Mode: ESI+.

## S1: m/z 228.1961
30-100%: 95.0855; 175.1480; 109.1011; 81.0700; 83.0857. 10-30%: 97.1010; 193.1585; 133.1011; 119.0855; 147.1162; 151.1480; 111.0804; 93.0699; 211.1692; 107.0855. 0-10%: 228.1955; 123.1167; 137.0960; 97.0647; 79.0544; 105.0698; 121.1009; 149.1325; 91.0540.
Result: Ion formula C13H26NO2+; adduct and structure open. Likely class: Fatty Acyls. Eluted at 4.0 min.
Annotated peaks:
  79.0544 C6H7+ loss of C7H19NO2
  81.0700 C6H9+ loss of C7H17NO2
  83.0857 C6H11+ loss of C7H15NO2
  91.0540 C7H7+ loss of C6H19NO2
  93.0699 C7H9+ loss of C6H17NO2
  95.0855 C7H11+ loss of C6H15NO2
  97.0647 C6H9O+ loss of C7H17NO
  97.1010 C7H13+ loss of C6H13NO2
  105.0698 C8H9+ loss of C5H17NO2
  107.0855 C8H11+ loss of C5H15NO2
  109.1011 C8H13+ loss of C5H13NO2
  111.0804 C7H11O+ loss of C6H15NO
  119.0855 C9H11+ loss of C4H15NO2
  121.1009 C9H13+ loss of C4H13NO2
  123.1167 C9H15+ loss of C4H11NO2
  133.1011 C10H13+ loss of C3H13NO2
  147.1162 C11H15+ loss of C2H11NO2
  149.1325 C11H17+ loss of C2H9NO2
  151.1480 C11H19+ loss of C2H7NO2
  175.1480 C13H19+ loss of 2 H2O + NH3
  193.1585 C13H21O+ loss of H2O + NH3
  211.1692 C13H23O2+ loss of NH3
  228.1955 precursor

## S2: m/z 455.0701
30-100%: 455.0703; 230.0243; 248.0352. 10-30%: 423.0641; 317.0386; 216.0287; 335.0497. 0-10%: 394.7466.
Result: Ion C20H20N2NaO5S2+, likely [M+Na]+ of C20H20N2O5S2; structure open. Another ion of the same compound would help confirm this. Eluted at 4.5 min.
Annotated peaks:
  216.0287 C11H6NO4+
  455.0703 precursor

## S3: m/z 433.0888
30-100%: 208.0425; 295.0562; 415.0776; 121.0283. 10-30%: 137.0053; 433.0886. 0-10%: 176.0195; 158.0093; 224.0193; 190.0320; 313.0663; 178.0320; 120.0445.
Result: Ion C20H21N2O5S2+, likely [M+H]+ of C20H20N2O5S2; structure open. Likely class: Phenols. Eluted at 4.7 min.
Annotated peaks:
  120.0445 C7H6NO+
  121.0283 C7H5O2+
  137.0053 C7H5OS+
  158.0093 C6H8NS2+
  176.0195 C6H10NOS2+
  178.0320 C9H8NOS+
  190.0320 C10H8NOS+
  208.0425 C10H10NO2S+
  224.0193 C10H10NOS2+
  295.0562 C13H15N2O2S2+ loss of C7H6O3
  313.0663 C13H17N2O3S2+ loss of C7H4O2
  415.0776 C20H19N2O4S2+ loss of H2O
  433.0886 precursor

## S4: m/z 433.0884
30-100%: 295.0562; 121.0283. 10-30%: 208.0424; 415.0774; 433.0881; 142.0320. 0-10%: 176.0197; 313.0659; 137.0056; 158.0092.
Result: Ion C20H21N2O5S2+, likely [M+H]+ of C20H20N2O5S2; structure open. Eluted at 4.4 min.
Annotated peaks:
  121.0283 C7H5O2+
  137.0056 C7H5OS+
  142.0320 C6H8NOS+
  176.0197 C6H10NOS2+
  208.0424 C10H10NO2S+
  295.0562 C13H15N2O2S2+ loss of C7H6O3
  313.0659 C13H17N2O3S2+ loss of C7H4O2
  415.0774 C20H19N2O4S2+ loss of H2O
  433.0881 precursor

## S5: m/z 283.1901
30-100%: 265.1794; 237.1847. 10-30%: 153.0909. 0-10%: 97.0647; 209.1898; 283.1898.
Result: Ion C16H27O4+, likely [M+H]+ of C16H26O4; structure open. Eluted at 4.7 min.
Annotated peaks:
  97.0647 C6H9O+ loss of C10H18O3
  153.0909 C9H13O2+ loss of C7H14O2
  209.1898 C14H25O+ loss of C2H2O3
  237.1847 C15H25O2+ loss of CH2O2
  265.1794 C16H25O3+ loss of H2O
  283.1898 precursor

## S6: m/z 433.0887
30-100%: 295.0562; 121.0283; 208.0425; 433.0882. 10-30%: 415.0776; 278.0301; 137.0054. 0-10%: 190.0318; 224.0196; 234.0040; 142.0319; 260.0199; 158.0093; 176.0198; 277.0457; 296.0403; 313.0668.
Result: Ion C20H21N2O5S2+, likely [M+H]+ of C20H20N2O5S2; structure open. Eluted at 4.5 min.
Annotated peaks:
  121.0283 C7H5O2+
  137.0054 C7H5OS+
  142.0319 C6H8NOS+
  176.0198 C6H10NOS2+
  190.0318 C10H8NOS+
  208.0425 C10H10NO2S+
  224.0196 C10H10NOS2+
  234.0040 C11H8NOS2+ loss of C9H13NO4
  260.0199 C13H10NOS2+ loss of C7H11NO4
  277.0457 C13H13N2OS2+ loss of C7H8O4
  278.0301 C13H12NO2S2+ loss of C7H9NO3
  295.0562 C13H15N2O2S2+ loss of C7H6O3
  296.0403 C13H14NO3S2+ loss of C7H7NO2
  313.0668 C13H17N2O3S2+ loss of C7H4O2
  415.0776 C20H19N2O4S2+ loss of H2O
  433.0882 precursor

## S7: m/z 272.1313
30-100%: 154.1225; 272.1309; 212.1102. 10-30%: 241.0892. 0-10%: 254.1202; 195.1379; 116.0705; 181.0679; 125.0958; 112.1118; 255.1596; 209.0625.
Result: Ion formula C13H22NO3S+; adduct and structure open. Likely class: Carboxylic acids and derivatives. Eluted at 4.3 min.
Annotated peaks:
  112.1118 C7H14N+ loss of C6H8O3S
  116.0705 C5H10NO2+ loss of C8H12OS
  125.0958 C8H13O+ loss of C5H9NO2S
  154.1225 C9H16NO+ loss of C4H6O2S
  181.0679 C10H13OS+ loss of C3H9NO2
  195.1379 C12H19O2+ loss of CH3NOS
  209.0625 C11H13O2S+ loss of C2H9NO
  212.1102 C11H18NOS+ loss of C2H4O2
  241.0892 C12H17O3S+ loss of CH5N
  254.1202 C13H20NO2S+ loss of H2O
  272.1309 precursor

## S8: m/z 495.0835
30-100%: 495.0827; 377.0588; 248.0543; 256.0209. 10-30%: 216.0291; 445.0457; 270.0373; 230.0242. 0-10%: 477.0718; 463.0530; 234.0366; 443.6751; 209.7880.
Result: Level 4: C17H13F2N8O8+. Eluted at 4.0 min.
Annotated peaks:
  445.0457 C16H7F2N8O6+ loss of CH6O2
  463.0530 C16H9F2N8O7+ loss of CH4O
  477.0718 C17H11F2N8O7+ loss of H2O
  495.0827 precursor

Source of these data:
Species: Pseudomonas
Mass spectrometer: Q Exactive
Fraction: 15
Dataset: Fractions Pseudomonas
MassIVE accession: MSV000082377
